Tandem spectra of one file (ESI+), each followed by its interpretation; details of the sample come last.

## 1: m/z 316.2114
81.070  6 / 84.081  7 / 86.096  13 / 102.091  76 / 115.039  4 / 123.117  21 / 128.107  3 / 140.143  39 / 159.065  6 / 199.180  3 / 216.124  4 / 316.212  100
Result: Likely formula C16H29NO5 ([M+H]+, ion C16H30NO5+). Likely class: Fatty Acyls. Confidence 0.99. RT 118 s.
Ranked candidates for C16H29NO5 [M+H]+: COC(=O)CCC(=O)OCCN1C(C)(C)CC(O)CC1(C)C, p=50%; C=C(CC(=O)OC)OOCCN1C(C)(C)CC(O)CC1(C)C, p=6%; not listed, p=44%
Annotated peaks: 316.212 C16H30NO5+ (precursor); 216.124 C10H18NO4+; 159.065 C7H11O4+; 140.143 C9H18N+; 123.117 C9H15+; 115.039 C5H7O3+; 102.091 C5H12NO+; 86.096 C5H12N+; 84.081 C5H10N+; 81.070 C6H9+

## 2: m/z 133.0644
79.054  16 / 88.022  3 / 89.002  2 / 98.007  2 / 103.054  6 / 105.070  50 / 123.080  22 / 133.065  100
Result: Composition C9H9O+; not identified further. Likely class: Benzene and substituted derivatives. Confidence 1.00. RT 277 s.
Annotated peaks: 133.065 C9H9O+ (precursor); 105.070 C8H9+; 103.054 C8H7+; 79.054 C6H7+

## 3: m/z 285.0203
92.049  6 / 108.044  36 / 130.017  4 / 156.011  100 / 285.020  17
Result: [M+H]+ of Sulfachloropyridazine (C10H9ClN4O2S); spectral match. Nc1ccc(S(=O)(=O)Nc2ccc(Cl)nn2)cc1. Class: Benzene and substituted derivatives. RT 135 s.
Annotated peaks: 285.020 C10H10ClN4O2S+ (precursor); 156.011 C6H6NO2S+ (*S(=O)(=O)c1ccc(N)cc1); 130.017 C4H5ClN3+ (*Nc1ccc(Cl)nn1); 108.044 C6H6NO+; 92.049 C6H6N+ (*c1ccc(N)cc1)

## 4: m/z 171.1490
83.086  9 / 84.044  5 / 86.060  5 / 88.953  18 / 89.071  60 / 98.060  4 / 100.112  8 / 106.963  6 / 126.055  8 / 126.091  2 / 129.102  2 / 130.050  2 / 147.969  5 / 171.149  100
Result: Likely formula C9H18N2O ([M+H]+, ion C9H19N2O+). Confidence 0.93. RT 302 s.
Ranked candidates for C9H18N2O [M+H]+: 2-amino-N-cyclohexylpropanamide, CC(N)C(=O)NC1CCCCC1, p=14%; 1-Cyclohexyl-3-ethylurea, CCNC(=O)NC1CCCCC1, p=6%; not listed, p=80%
Annotated peaks: 171.149 C9H19N2O+ (precursor); 100.112 C6H14N+; 98.060 C5H8NO+; 89.071 C3H9N2O+; 86.060 C4H8NO+; 84.044 C4H6NO+; 83.086 C6H11+

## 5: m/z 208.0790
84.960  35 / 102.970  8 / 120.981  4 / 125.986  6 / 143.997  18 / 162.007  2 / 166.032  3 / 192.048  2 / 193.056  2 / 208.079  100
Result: No confident match or formula. RT 228 s.

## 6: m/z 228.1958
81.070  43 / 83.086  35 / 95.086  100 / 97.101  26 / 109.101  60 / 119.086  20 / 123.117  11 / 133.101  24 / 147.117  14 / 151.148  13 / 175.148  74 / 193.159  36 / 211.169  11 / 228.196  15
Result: Composition C13H26NO2+; not identified further. Likely class: Fatty Acyls. Confidence 1.00. RT 229 s.
Annotated peaks: 228.196 C13H26NO2+ (precursor); 211.169 C13H23O2+; 193.159 C13H21O+; 175.148 C13H19+; 151.148 C11H19+; 147.117 C11H15+; 133.101 C10H13+; 123.117 C9H15+; 119.086 C9H11+; 109.101 C8H13+; 97.101 C7H13+; 95.086 C7H11+; 83.086 C6H11+; 81.070 C6H9+

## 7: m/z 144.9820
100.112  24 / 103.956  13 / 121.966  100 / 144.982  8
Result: Unknown. RT 370 s.

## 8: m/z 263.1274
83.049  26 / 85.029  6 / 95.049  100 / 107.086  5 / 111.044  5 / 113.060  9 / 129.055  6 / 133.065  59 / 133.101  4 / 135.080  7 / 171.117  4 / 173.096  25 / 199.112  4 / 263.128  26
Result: Composition C15H19O4+; not identified further. Confidence 1.00. RT 328 s.
Annotated peaks: 263.128 C15H19O4+ (precursor); 173.096 C12H13O+; 135.080 C9H11O+; 133.065 C9H9O+; 129.055 C6H9O3+; 113.060 C6H9O2+; 111.044 C6H7O2+; 107.086 C8H11+; 95.049 C6H7O+; 85.029 C4H5O2+; 83.049 C5H7O+

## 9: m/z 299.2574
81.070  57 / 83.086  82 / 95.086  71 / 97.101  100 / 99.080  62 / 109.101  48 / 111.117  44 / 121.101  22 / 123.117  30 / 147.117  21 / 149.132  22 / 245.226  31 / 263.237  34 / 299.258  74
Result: Composition C18H35O3+; not identified further. Confidence 0.94. RT 342 s.
Annotated peaks: 299.258 C18H35O3+ (precursor); 263.237 C18H31O+; 245.226 C18H29+; 149.132 C11H17+; 147.117 C11H15+; 123.117 C9H15+; 121.101 C9H13+; 111.117 C8H15+; 109.101 C8H13+; 99.080 C6H11O+; 97.101 C7H13+; 95.086 C7H11+; 83.086 C6H11+; 81.070 C6H9+

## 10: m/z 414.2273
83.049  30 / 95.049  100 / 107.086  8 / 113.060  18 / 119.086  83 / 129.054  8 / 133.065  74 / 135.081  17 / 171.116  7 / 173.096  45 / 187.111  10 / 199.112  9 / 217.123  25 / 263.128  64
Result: Composition C24H32NO5+; not identified further. Confidence 0.97. RT 329 s.
Annotated peaks: 263.128 C15H19O4+; 217.123 C14H17O2+; 199.112 C14H15O+; 187.111 C13H15O+; 173.096 C12H13O+; 171.116 C13H15+; 135.081 C9H11O+; 133.065 C9H9O+; 129.054 C6H9O3+; 119.086 C9H11+; 113.060 C6H9O2+; 107.086 C8H11+; 95.049 C6H7O+; 83.049 C5H7O+

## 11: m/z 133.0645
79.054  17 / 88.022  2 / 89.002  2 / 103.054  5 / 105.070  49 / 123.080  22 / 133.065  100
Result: Composition C9H9O+; not identified further. Likely class: Benzene and substituted derivatives. Confidence 1.00. RT 295 s.
Annotated peaks: 133.065 C9H9O+ (precursor); 105.070 C8H9+; 103.054 C8H7+; 79.054 C6H7+

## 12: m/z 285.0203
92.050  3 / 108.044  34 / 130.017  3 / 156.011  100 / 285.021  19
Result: C10H9ClN4O2S, seen as [M+H]+. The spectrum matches Sulfachloropyridazine, Nc1ccc(S(=O)(=O)Nc2ccc(Cl)nn2)cc1 (MSI level 2). A positional isomer or stereoisomer could give the same spectrum. Belongs to Benzenoids > Benzene and substituted derivatives. RT 146 s.
Annotated peaks: 285.021 C10H10ClN4O2S+ (precursor); 156.011 C6H6NO2S+ (*S(=O)(=O)c1ccc(N)cc1); 130.017 C4H5ClN3+ (*Nc1ccc(Cl)nn1); 108.044 C6H6NO+; 92.050 C6H6N+ (*c1ccc(N)cc1)

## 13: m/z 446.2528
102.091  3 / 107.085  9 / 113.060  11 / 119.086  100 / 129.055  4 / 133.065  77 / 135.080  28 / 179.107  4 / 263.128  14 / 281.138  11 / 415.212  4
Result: Likely formula C25H32O6 ([M+NH4]+, ion C25H36NO6+). Confidence 0.95. RT 293 s.
Ranked candidates for C25H32O6 [M+NH4]+: Cc1ccc(C2OC3COC(c4ccc(C(C)C)cc4)OC3C(C(O)CO)O2)cc1C, p=19%; Cc1ccc(C2OCC3OC(c4ccc(C(C)C)cc4)OC(C(O)CO)C3O2)cc1C, p=10%; Cc1ccc(C2OC(C(O)CO)C3OC(c4ccc(C)c(C)c4)OC(C)C3O2)cc1C, p=5%; not listed, p=66%
Annotated peaks: 281.138 C15H21O5+; 263.128 C15H19O4+; 135.080 C9H11O+; 133.065 C9H9O+; 129.055 C6H9O3+; 119.086 C9H11+; 113.060 C6H9O2+; 107.085 C8H11+

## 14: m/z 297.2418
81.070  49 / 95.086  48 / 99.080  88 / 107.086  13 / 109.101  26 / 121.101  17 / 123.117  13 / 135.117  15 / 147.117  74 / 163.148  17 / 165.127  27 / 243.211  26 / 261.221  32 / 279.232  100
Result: Composition C18H33O3+; not identified further. Confidence 1.00. RT 327 s.
Annotated peaks: 279.232 C18H31O2+; 261.221 C18H29O+; 243.211 C18H27+; 165.127 C11H17O+; 163.148 C12H19+; 147.117 C11H15+; 135.117 C10H15+; 123.117 C9H15+; 121.101 C9H13+; 109.101 C8H13+; 107.086 C8H11+; 99.080 C6H11O+; 95.086 C7H11+; 81.070 C6H9+

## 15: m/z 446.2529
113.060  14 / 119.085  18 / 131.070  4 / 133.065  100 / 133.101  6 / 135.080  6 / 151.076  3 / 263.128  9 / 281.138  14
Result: Likely formula C25H32O6 ([M+NH4]+, ion C25H36NO6+). Confidence 0.94. RT 287 s.
Ranked candidates for C25H32O6 [M+NH4]+: Cc1ccc(C2OC3COC(c4ccc(C(C)C)cc4)OC3C(C(O)CO)O2)cc1C, p=19%; Cc1ccc(C2OCC3OC(c4ccc(C(C)C)cc4)OC(C(O)CO)C3O2)cc1C, p=10%; Cc1ccc(C2OC(C(O)CO)C3OC(c4ccc(C)c(C)c4)OC(C)C3O2)cc1C, p=5%; not listed, p=66%
Annotated peaks: 281.138 C15H21O5+; 263.128 C15H19O4+; 135.080 C9H11O+; 133.101 C10H13+; 133.065 C9H9O+; 131.070 C6H11O3+; 119.085 C9H11+; 113.060 C6H9O2+

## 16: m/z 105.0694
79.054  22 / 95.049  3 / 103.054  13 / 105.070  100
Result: Composition C8H9+; not identified further. Confidence 1.00. RT 268 s.
Annotated peaks: 105.070 C8H9+ (precursor); 79.054 C6H7+

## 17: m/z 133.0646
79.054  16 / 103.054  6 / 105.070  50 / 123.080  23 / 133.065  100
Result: Composition C9H9O+; not identified further. Likely class: Benzene and substituted derivatives. Confidence 1.00. RT 306 s.
Annotated peaks: 133.065 C9H9O+ (precursor); 105.070 C8H9+; 103.054 C8H7+; 79.054 C6H7+

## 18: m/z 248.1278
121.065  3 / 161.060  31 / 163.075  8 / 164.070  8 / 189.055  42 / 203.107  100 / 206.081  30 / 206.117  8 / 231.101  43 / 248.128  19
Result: Composition C14H18NO3+; not identified further. Confidence 1.00. RT 170 s.
Annotated peaks: 248.128 C14H18NO3+ (precursor); 231.101 C14H15O3+; 206.117 C12H16NO2+; 206.081 C11H12NO3+; 203.107 C13H15O2+; 189.055 C11H9O3+; 164.070 C9H10NO2+; 163.075 C10H11O2+; 161.060 C10H9O2+

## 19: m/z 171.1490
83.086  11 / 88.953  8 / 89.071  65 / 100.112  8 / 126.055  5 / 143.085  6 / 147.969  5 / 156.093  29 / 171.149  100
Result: Likely formula C9H18N2O ([M+H]+, ion C9H19N2O+). Confidence 0.96. RT 347 s.
Ranked candidates for C9H18N2O [M+H]+: 2-amino-N-cyclohexylpropanamide, CC(N)C(=O)NC1CCCCC1, p=10%; not listed, p=90%
Annotated peaks: 171.149 C9H19N2O+ (precursor); 100.112 C6H14N+; 89.071 C3H9N2O+; 83.086 C6H11+

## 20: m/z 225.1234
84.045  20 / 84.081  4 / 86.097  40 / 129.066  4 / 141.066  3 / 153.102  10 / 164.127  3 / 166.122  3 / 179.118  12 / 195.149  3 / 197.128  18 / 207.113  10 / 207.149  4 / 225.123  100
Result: Likely formula C11H16N2O3 ([M+H]+, ion C11H17N2O3+). Confidence 0.73. RT 112 s.
Annotated peaks: 225.123 C11H17N2O3+ (precursor); 207.113 C11H15N2O2+; 197.128 C10H17N2O2+; 179.118 C10H15N2O+; 166.122 C10H16NO+; 153.102 C8H13N2O+; 141.066 C6H9N2O2+; 129.066 C5H9N2O2+; 86.097 C5H12N+; 84.081 C5H10N+; 84.045 C4H6NO+

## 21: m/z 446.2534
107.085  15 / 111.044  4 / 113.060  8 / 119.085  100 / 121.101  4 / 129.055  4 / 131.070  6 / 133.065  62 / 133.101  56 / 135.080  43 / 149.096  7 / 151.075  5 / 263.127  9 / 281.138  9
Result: Likely formula C25H32O6 ([M+NH4]+, ion C25H36NO6+). Confidence 0.96. RT 281 s.
Ranked candidates for C25H32O6 [M+NH4]+: Cc1ccc(C2OC3COC(c4ccc(C(C)C)cc4)OC3C(C(O)CO)O2)cc1C, p=19%; Cc1ccc(C2OCC3OC(c4ccc(C(C)C)cc4)OC(C(O)CO)C3O2)cc1C, p=10%; Cc1ccc(C2OC(C(O)CO)C3OC(c4ccc(C)c(C)c4)OC(C)C3O2)cc1C, p=5%; not listed, p=66%
Annotated peaks: 281.138 C15H21O5+; 263.127 C15H19O4+; 151.075 C9H11O2+; 149.096 C10H13O+; 135.080 C9H11O+; 133.101 C10H13+; 133.065 C9H9O+; 131.070 C6H11O3+; 129.055 C6H9O3+; 119.085 C9H11+; 113.060 C6H9O2+; 107.085 C8H11+

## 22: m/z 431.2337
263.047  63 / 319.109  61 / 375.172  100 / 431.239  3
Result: Unknown. RT 368 s.

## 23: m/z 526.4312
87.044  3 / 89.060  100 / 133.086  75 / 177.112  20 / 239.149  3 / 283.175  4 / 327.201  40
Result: Likely formula C27H56O8 ([M+NH4]+, ion C27H60NO8+). Likely class: Organooxygen compounds. Confidence 0.99. RT 359 s.
Ranked candidates for C27H56O8 [M+NH4]+: CCCCCCCCCCCCCOCCOCCOCCOCCOCCOCCOCCO, p=19%; CCCCCCCCCCCC(C)OCCOCCOCCOCCOCCOCCOCCO (in silico), p=10%; not listed, p=71%
Annotated peaks: 327.201 C14H31O8+

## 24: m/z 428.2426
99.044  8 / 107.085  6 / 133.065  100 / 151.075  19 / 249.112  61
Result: Best ion formula, uncertain: C25H34NO5+. Confidence 0.52. RT 345 s.
Annotated peaks: 249.112 C14H17O4+; 151.075 C9H11O2+; 133.065 C9H9O+; 107.085 C8H11+; 99.044 C5H7O2+

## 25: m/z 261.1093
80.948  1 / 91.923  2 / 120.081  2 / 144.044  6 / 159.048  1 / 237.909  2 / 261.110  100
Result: Not annotated. RT 210 s.

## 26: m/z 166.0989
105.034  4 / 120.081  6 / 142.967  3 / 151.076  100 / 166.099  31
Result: No annotation. RT 161 s.

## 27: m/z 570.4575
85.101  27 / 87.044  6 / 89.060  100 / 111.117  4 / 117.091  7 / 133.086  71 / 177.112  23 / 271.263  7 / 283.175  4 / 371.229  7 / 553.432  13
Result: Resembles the [M+NH4]+ spectrum of Polidocanol (CCCCCCCCCCCCOCCOCCOCCOCCOCCOCCOCCOCCOCCO, m/z 600.4681); the precursor differs by -CH2O. Ion C29H64NO9+, neutral C29H60O9. The formula is firmer than the structure. RT 352 s.
Annotated peaks: 553.432 C29H61O9+; 371.229 C16H35O9+; 283.175 C12H27O7+; 271.263 C17H35O2+; 177.112 C8H17O4+; 133.086 C6H13O3+; 117.091 C6H13O2+; 111.117 C8H15+; 89.060 C4H9O2+; 87.044 C4H7O2+; 85.101 C6H13+

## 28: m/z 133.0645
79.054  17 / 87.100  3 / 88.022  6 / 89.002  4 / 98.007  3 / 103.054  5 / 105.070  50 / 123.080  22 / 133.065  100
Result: Composition C9H9O+; not identified further. Likely class: Benzene and substituted derivatives. Confidence 1.00. RT 313 s.
Annotated peaks: 133.065 C9H9O+ (precursor); 105.070 C8H9+; 103.054 C8H7+; 79.054 C6H7+

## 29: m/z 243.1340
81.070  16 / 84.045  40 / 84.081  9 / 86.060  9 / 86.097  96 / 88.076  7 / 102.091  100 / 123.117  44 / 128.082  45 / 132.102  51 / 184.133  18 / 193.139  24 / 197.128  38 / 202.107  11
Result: Composition C11H19N2O4+; not identified further. Likely class: Carboxylic acids and derivatives. Confidence 1.00. RT 120 s.
Ranked candidates: Pyroglutamylleucine, CC(C)CC(NC(=O)C1CCC(=O)N1)C(=O)O as [M+H]+, p=22%; CC(C)CC1NC(=O)C(CCC(=O)O)NC1=O as [M+H]+, p=11%; Glu-Leu, CC(C)CC(NC(=O)C(N)CCC(=O)O)C(=O)O as [M+H-H2O]+, p=6%; PyroglutamylIsoleucine, CCC(C)C(NC(=O)C1CCC(=O)N1)C(=O)O as [M+H]+, p=4%; not listed, p=57%
Annotated peaks: 202.107 C9H16NO4+; 197.128 C10H17N2O2+; 184.133 C10H18NO2+; 132.102 C6H14NO2+; 123.117 C9H15+; 102.091 C5H12NO+; 88.076 C4H10NO+; 86.097 C5H12N+; 86.060 C4H8NO+; 84.081 C5H10N+; 84.045 C4H6NO+; 81.070 C6H9+

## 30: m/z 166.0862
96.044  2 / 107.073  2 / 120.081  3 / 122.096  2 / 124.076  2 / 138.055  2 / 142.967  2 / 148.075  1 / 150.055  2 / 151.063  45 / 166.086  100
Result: Likely formula C9H11NO2 ([M+H]+, ion C9H12NO2+). Confidence 0.71. RT 168 s.
Annotated peaks: 166.086 C9H12NO2+ (precursor); 151.063 C8H9NO2+•; 138.055 C7H8NO2+; 120.081 C8H10N+

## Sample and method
Source: Homo sapiens
Mass spectrometer: Q Exactive
Preparation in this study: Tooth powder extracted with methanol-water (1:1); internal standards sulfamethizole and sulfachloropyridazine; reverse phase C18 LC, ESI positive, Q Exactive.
Clinical group: no disease reported
Method: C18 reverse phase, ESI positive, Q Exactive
Material: tooth powder
Extract: methanol-water (1:1)
Dataset: phase2 1000 teeth
MassIVE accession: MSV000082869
